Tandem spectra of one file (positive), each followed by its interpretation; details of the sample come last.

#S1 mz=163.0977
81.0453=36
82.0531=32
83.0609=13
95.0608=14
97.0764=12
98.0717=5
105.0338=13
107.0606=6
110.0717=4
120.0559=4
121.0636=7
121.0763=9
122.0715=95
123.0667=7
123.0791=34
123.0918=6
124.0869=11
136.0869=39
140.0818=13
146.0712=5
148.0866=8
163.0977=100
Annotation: Ion formula C8H11N4+; adduct and structure open. Confidence 1.00. Retention time: 7.6 min.
Assigned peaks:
- 81.0453 C4H5N2+ loss of C4H6N2
- 83.0609 C4H7N2+ loss of C4H4N2
- 95.0608 C5H7N2+ loss of C3H4N2
- 97.0764 C5H9N2+ loss of C3H2N2
- 98.0717 C4H8N3+ loss of C4H3N
- 107.0606 C6H7N2+ loss of C2H4N2
- 110.0717 C5H8N3+ loss of C3H3N
- 120.0559 C6H6N3+ loss of C2H5N
- 121.0763 C7H9N2+ loss of CH2N2
- 122.0715 C6H8N3+ loss of C2H3N
- 124.0869 C6H10N3+ loss of C2HN
- 136.0869 C7H10N3+ loss of HCN
- 146.0712 C8H8N3+ loss of NH3
- 163.0977 precursor

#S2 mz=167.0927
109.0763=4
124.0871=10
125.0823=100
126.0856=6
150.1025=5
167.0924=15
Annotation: Ion formula C7H11N4O+; adduct and structure open. Likely class: Organonitrogen compounds. Confidence 0.98. Retention time: 7.6 min.
Assigned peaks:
- 109.0763 C6H9N2+ loss of CH2N2O
- 124.0871 C6H10N3+ loss of HNCO
- 125.0823 C5H9N4+ loss of C2H2O
- 167.0924 precursor

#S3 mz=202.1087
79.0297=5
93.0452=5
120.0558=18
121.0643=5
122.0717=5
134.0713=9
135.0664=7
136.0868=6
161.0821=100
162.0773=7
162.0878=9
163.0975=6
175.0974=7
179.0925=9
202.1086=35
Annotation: Ion formula C10H12N5+; adduct and structure open. Confidence 0.99. Retention time: 7.6 min.
Assigned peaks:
- 79.0297 C4H3N2+
- 93.0452 C5H5N2+
- 120.0558 C6H6N3+ loss of C4H6N2
- 122.0717 C6H8N3+ loss of C4H4N2
- 134.0713 C7H8N3+ loss of C3H4N2
- 135.0664 C6H7N4+ loss of C4H5N
- 136.0868 C7H10N3+ loss of C3H2N2
- 161.0821 C8H9N4+ loss of C2H3N
- 162.0773 C7H8N5+ loss of C3H4
- 163.0975 C8H11N4+ loss of C2HN
- 175.0974 C9H11N4+ loss of HCN
- 202.1086 precursor

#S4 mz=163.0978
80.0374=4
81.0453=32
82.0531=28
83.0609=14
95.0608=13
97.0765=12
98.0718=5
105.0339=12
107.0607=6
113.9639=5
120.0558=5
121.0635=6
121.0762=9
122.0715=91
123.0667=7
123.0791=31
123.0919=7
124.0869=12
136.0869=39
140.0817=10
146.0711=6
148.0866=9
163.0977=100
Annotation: Ion formula C8H11N4+; adduct and structure open. Confidence 1.00. Retention time: 7.7 min.
Assigned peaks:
- 81.0453 C4H5N2+ loss of C4H6N2
- 83.0609 C4H7N2+ loss of C4H4N2
- 95.0608 C5H7N2+ loss of C3H4N2
- 97.0765 C5H9N2+ loss of C3H2N2
- 98.0718 C4H8N3+ loss of C4H3N
- 107.0607 C6H7N2+ loss of C2H4N2
- 120.0558 C6H6N3+ loss of C2H5N
- 121.0762 C7H9N2+ loss of CH2N2
- 122.0715 C6H8N3+ loss of C2H3N
- 124.0869 C6H10N3+ loss of C2HN
- 136.0869 C7H10N3+ loss of HCN
- 146.0711 C8H8N3+ loss of NH3
- 163.0977 precursor

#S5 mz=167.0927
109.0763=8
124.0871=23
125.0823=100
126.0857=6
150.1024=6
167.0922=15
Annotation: Ion formula C7H11N4O+; adduct and structure open. Likely class: Organonitrogen compounds. Confidence 0.98. Retention time: 7.7 min.
Assigned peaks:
- 109.0763 C6H9N2+ loss of CH2N2O
- 124.0871 C6H10N3+ loss of HNCO
- 125.0823 C5H9N4+ loss of C2H2O
- 167.0922 precursor

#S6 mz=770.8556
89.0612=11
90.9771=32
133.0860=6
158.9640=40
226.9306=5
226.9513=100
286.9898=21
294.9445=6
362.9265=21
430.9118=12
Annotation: No confident match or formula. Retention time: 7.8 min.

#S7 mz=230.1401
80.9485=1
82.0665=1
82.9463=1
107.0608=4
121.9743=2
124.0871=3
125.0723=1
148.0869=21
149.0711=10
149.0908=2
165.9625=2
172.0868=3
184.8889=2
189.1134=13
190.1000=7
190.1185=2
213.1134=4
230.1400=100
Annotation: Ion formula C12H16N5+; adduct and structure open. Confidence 0.94. Retention time: 7.8 min.
Assigned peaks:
- 107.0608 C6H7N2+
- 124.0871 C6H10N3+
- 148.0869 C8H10N3+ loss of C4H6N2
- 172.0868 C10H10N3+ loss of C2H6N2
- 189.1134 C10H13N4+ loss of C2H3N
- 213.1134 C12H13N4+ loss of NH3
- 230.1400 precursor

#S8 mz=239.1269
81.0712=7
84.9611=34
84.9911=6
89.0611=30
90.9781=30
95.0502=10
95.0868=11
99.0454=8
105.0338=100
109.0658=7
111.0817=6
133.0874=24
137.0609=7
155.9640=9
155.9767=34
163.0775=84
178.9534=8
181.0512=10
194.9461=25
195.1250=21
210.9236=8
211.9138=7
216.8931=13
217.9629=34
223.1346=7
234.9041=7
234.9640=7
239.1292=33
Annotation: No annotation. Retention time: 8.0 min.

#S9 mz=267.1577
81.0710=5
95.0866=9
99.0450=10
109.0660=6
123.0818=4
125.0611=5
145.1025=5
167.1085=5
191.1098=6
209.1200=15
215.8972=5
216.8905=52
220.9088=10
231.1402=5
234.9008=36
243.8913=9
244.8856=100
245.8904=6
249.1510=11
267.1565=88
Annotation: No confident match or formula. Retention time: 8.2 min.

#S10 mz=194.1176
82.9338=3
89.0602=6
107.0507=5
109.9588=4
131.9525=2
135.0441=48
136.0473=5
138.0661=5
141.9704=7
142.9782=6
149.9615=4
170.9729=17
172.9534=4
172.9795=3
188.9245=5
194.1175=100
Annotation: Ion formula C11H16NO2+; adduct and structure open. Confidence 0.90. Retention time: 8.5 min.
Assigned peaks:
- 135.0441 C8H7O2+ loss of C3H9N
- 194.1175 precursor

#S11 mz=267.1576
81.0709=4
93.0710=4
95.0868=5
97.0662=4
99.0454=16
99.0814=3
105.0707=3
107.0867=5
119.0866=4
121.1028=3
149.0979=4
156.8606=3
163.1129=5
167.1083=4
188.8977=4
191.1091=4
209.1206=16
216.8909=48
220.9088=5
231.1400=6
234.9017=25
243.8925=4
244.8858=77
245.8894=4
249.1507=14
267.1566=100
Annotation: No annotation. Retention time: 8.5 min.

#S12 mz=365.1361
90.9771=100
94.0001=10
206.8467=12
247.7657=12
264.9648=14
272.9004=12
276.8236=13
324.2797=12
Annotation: No annotation. Retention time: 8.6 min.

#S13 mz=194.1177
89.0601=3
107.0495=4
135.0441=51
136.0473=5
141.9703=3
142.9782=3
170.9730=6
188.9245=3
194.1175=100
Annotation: Ion formula C11H16NO2+; adduct and structure open. Confidence 0.99. Retention time: 8.6 min.
Assigned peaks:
- 107.0495 C7H7O+ loss of C4H9NO
- 135.0441 C8H7O2+ loss of C3H9N
- 194.1175 precursor

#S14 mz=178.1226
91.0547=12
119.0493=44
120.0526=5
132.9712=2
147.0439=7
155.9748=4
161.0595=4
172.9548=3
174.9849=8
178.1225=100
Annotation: Ion formula C11H16NO+; adduct and structure open. Confidence 1.00. Retention time: 8.7 min.
Assigned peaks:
- 91.0547 C7H7+ loss of C4H9NO
- 119.0493 C8H7O+ loss of C3H9N
- 178.1225 precursor

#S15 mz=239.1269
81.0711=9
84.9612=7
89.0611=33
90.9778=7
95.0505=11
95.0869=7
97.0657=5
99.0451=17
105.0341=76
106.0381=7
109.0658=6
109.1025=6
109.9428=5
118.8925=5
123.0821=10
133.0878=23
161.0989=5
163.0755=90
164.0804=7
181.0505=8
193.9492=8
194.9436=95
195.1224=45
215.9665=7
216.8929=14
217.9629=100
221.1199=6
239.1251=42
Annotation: Unassigned. Retention time: 8.7 min.

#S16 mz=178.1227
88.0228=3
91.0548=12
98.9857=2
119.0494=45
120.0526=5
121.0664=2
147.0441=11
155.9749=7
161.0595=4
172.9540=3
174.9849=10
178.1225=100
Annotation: Ion formula C11H16NO+; adduct and structure open. Confidence 1.00. Retention time: 8.8 min.
Assigned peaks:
- 91.0548 C7H7+ loss of C4H9NO
- 119.0494 C8H7O+ loss of C3H9N
- 178.1225 precursor

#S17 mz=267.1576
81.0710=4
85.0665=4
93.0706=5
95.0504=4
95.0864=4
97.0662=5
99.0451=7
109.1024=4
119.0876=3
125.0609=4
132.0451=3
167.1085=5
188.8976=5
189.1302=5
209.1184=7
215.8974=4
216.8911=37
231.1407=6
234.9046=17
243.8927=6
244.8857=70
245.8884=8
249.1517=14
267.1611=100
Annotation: Not annotated. Retention time: 8.8 min.

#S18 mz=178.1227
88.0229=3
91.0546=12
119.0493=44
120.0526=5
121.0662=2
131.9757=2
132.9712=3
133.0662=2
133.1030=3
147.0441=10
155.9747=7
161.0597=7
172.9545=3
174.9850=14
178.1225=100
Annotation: Ion formula C11H16NO+; adduct and structure open. Confidence 1.00. Retention time: 8.9 min.
Assigned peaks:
- 91.0546 C7H7+ loss of C4H9NO
- 119.0493 C8H7O+ loss of C3H9N
- 178.1225 precursor

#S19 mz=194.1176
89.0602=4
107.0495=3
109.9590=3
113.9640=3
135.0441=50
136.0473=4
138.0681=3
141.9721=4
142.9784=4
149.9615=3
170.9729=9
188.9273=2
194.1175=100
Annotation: Ion formula C11H16NO2+; adduct and structure open. Confidence 0.90. Retention time: 8.9 min.
Assigned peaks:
- 107.0495 C7H7O+ loss of C4H9NO
- 135.0441 C8H7O2+ loss of C3H9N
- 194.1175 precursor

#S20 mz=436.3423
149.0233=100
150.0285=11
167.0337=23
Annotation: Unassigned. Retention time: 8.9 min.

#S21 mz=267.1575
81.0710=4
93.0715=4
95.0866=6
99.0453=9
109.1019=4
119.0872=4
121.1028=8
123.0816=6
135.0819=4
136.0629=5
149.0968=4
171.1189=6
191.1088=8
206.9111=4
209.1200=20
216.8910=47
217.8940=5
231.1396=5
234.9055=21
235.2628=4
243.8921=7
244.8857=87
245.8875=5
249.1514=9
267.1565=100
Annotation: No annotation. Retention time: 8.9 min.

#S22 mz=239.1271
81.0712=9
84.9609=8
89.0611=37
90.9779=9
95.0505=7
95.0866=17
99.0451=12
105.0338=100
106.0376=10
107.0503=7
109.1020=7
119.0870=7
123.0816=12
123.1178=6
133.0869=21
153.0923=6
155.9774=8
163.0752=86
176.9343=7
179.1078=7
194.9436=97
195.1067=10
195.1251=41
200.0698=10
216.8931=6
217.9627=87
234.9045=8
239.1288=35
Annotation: Unassigned. Retention time: 8.9 min.

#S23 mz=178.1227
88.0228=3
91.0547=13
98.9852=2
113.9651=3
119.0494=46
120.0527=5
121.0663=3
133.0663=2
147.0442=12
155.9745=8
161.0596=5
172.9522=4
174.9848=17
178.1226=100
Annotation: Ion formula C11H16NO+; adduct and structure open. Confidence 1.00. Retention time: 8.9 min.
Assigned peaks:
- 91.0547 C7H7+ loss of C4H9NO
- 119.0494 C8H7O+ loss of C3H9N
- 178.1226 precursor

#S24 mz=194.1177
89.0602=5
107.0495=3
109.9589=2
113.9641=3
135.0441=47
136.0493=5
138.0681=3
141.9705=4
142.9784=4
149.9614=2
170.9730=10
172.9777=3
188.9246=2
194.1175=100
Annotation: Ion formula C11H16NO2+; adduct and structure open. Confidence 0.99. Retention time: 8.9 min.
Assigned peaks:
- 107.0495 C7H7O+ loss of C4H9NO
- 135.0441 C8H7O2+ loss of C3H9N
- 194.1175 precursor

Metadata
Organism or sample type: Homo sapiens
Mass spectrometer: Q Exactive
Material: skin swab
Dataset: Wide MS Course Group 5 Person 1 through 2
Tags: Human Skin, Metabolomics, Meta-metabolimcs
